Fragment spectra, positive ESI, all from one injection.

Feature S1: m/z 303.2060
{"peaks": [[303.206,18,"precursor"],[286.181,2],[284.222,3],[284.162,2],[266.212,4],[256.169,3],[224.201,5],[173.173,7],[172.170,34,"C10H22NO+"],[172.133,25,"C9H18NO2+"],[160.076,3],[159.092,2],[154.123,4],[145.084,4],[144.081,100,"C10H10N+"],[132.029,3],[130.123,2],[129.055,2],[112.112,8,"C7H14N+"],[109.101,2],[102.055,7,"C4H8NO2+"],[95.086,6,"C7H11+"],[86.097,5,"C5H12N+"],[83.086,2],[81.070,5,"C6H9+"],[69.070,2],[67.055,3],[55.055,2]]}
Which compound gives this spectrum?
C18H27N2O2+; most likely C18H26N2O2 as [M+H]+. No structure assigned. Likely class: Indoles and derivatives. Estimated probability 0.83. Observed at 2.8 min.

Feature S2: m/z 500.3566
{"peaks": [[482.349,35,"C27H48NO6+"],[464.338,19,"C27H46NO5+"],[312.217,12,"C17H30NO4+"],[311.221,15,"C18H31O4+"],[296.222,8,"C17H30NO3+"],[294.214,8],[293.211,73,"C18H29O3+"],[275.200,8],[241.199,9],[240.196,100,"C14H26NO2+"],[223.133,7,"C13H19O3+"],[214.144,13,"C11H20NO3+"],[211.133,33,"C12H19O3+"],[198.149,8,"C11H20NO2+"],[193.122,14,"C12H17O2+"],[173.116,21],[172.133,51,"C9H18NO2+"],[155.107,10,"C9H15O2+"],[154.123,28,"C9H16NO+"],[139.112,21,"C9H15O+"],[137.094,8],[125.094,11],[109.099,19],[97.099,8],[95.084,10],[86.095,10],[83.084,7],[81.068,8]]}
What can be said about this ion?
Composition C27H50NO7+; not identified further. Estimated probability 0.96. Observed at 2.8 min.

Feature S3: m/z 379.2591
{"peaks": [[379.259,100,"precursor"],[362.252,3],[361.249,30,"C21H33N2O3+"],[344.240,1],[343.238,7,"C21H31N2O2+"],[333.253,1],[315.243,2,"C20H31N2O+"],[299.248,1,"C20H31N2+"],[177.139,1],[125.096,1],[109.101,1],[95.086,1],[69.045,1],[60.045,1,"C2H6NO+"]]}
Best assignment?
Composition C21H35N2O4+; not identified further. Estimated probability 0.98. Observed at 2.8 min.

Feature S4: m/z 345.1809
{"peaks": [[345.181,100,"precursor"],[328.174,4],[327.170,34,"C19H23N2O3+"],[300.178,8],[299.175,70,"C18H23N2O2+"],[291.195,5],[281.165,16,"C18H21N2O+"],[273.185,5,"C18H25O2+"],[253.170,12,"C17H21N2+"],[216.123,7,"C10H18NO4+"],[198.112,2],[186.149,7,"C10H20NO2+"],[172.133,4,"C9H18NO2+"],[170.118,3,"C9H16NO2+"],[158.154,2],[154.122,3,"C9H16NO+"],[125.096,2],[121.101,2],[109.101,4,"C8H13+"],[107.086,3,"C8H11+"],[100.112,4,"C6H14N+"],[99.081,3],[95.086,7,"C7H11+"],[93.070,3,"C7H9+"],[81.070,4,"C6H9+"],[79.054,2],[67.055,3],[60.045,7,"C2H6NO+"]]}
Identity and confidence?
C19H25N2O4+; most likely C19H24N2O4 as [M+H]+. No structure assigned. Estimated probability 0.92. Observed at 2.8 min.
Possible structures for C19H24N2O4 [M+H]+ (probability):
  CCC1(CC(=O)O)CCCN2CCC3(OC1=O)c1ccccc1NC23 (in silico) 11%
  CCc1c(C2CCCCc3c2[nH]c(C(=O)O)c3C)[nH]c(C(=O)O)c1C 4%
  something else 85%

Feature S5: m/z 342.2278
{"peaks": [[342.224,47,"precursor"],[324.217,100,"C18H30NO4+"],[306.206,49,"C18H28NO3+"],[288.195,28,"C18H26NO2+"],[208.133,17,"C12H18NO2+"],[172.133,19,"C9H18NO2+"],[170.118,19,"C9H16NO2+"],[166.122,14,"C10H16NO+"],[154.123,25,"C9H16NO+"],[152.107,16,"C9H14NO+"],[125.096,20,"C8H13O+"],[121.101,14],[114.128,15,"C7H16N+"],[109.101,20,"C8H13+"],[107.085,16,"C8H11+"],[100.112,23,"C6H14N+"],[99.080,18,"C6H11O+"],[97.101,15,"C7H13+"],[95.086,30,"C7H11+"],[93.070,19,"C7H9+"],[86.097,15,"C5H12N+"],[83.086,14,"C6H11+"],[81.070,27,"C6H9+"],[79.054,14,"C6H7+"],[71.086,18,"C5H11+"],[69.070,15,"C5H9+"],[67.055,24,"C5H7+"],[55.055,14,"C4H7+"]]}
Best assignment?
C18H32NO5+; most likely C18H31NO5 as [M+H]+. No structure assigned. Estimated probability 0.78. Observed at 2.8 min.

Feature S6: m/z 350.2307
{"peaks": [[350.231,100,"precursor"],[333.254,12],[333.207,6],[332.222,8],[331.239,7],[306.206,5],[251.124,4,"C12H20NaO4+"],[195.099,4,"C9H16NaO3+"],[180.150,5],[151.112,10,"C10H15O+"],[149.060,10,"C9H9O2+"],[144.045,5],[121.065,27,"C8H9O+"],[109.101,4,"C8H13+"],[107.085,4,"C8H11+"],[107.049,5,"C7H7O+"],[105.070,6,"C8H9+"],[95.086,7,"C7H11+"],[95.049,4,"C6H7O+"],[93.070,9,"C7H9+"],[91.054,4,"C7H7+"],[86.097,8,"C5H12N+"],[81.070,7,"C6H9+"],[79.054,6,"C6H7+"],[71.086,4,"C5H11+"],[69.070,4,"C5H9+"],[67.055,5,"C5H7+"],[55.055,4,"C4H7+"]]}
Which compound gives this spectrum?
Composition C18H33NNaO4+; not identified further. Another ion of the same compound would help confirm this. Estimated probability 0.91. Observed at 2.9 min.

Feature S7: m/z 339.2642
{"peaks": [[339.265,100,"precursor"],[322.205,7],[321.253,74,"C19H33N2O2+"],[321.217,11],[320.245,5],[307.238,14,"C18H31N2O2+"],[307.207,9],[306.205,15],[304.189,5],[303.243,16,"C19H31N2O+"],[303.206,12],[166.123,6,"C10H16NO+"],[165.127,6,"C11H17O+"],[154.123,5,"C9H16NO+"],[153.139,5,"C9H17N2+"],[152.107,5,"C9H14NO+"],[109.101,5,"C8H13+"],[100.112,6,"C6H14N+"],[95.085,8,"C7H11+"],[95.060,7,"C5H7N2+"],[93.070,6,"C7H9+"],[86.096,7,"C5H12N+"],[83.086,5,"C6H11+"],[81.070,7,"C6H9+"],[71.086,5,"C5H11+"],[69.070,5,"C5H9+"],[67.055,6,"C5H7+"],[55.055,5,"C4H7+"]]}
What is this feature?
Ion formula probably C19H35N2O3+. Estimated probability 0.72. Observed at 2.9 min.

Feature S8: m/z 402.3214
{"peaks": [[402.322,25,"precursor"],[384.312,3],[274.165,2],[258.206,6,"C14H28NO3+"],[228.160,3],[217.199,4],[216.196,61,"C12H26NO2+"],[216.161,4],[186.185,5,"C11H24NO+"],[170.154,3],[117.110,3],[116.107,100,"C6H14NO+"],[86.096,5,"C5H12N+"],[60.045,10,"C2H6NO+"],[57.070,2]]}
Best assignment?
Formula only (level 4): C22H43NO5, [M+H]+. Observed at 3.0 min.

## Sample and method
Source given for the study: environmental samples
MS platform: Q Exactive
Study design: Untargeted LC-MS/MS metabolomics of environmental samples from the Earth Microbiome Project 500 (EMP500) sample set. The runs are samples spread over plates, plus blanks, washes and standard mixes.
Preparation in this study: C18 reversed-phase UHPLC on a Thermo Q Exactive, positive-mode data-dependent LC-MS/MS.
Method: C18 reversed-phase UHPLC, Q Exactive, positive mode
Title: EMP 500 Metabolomics
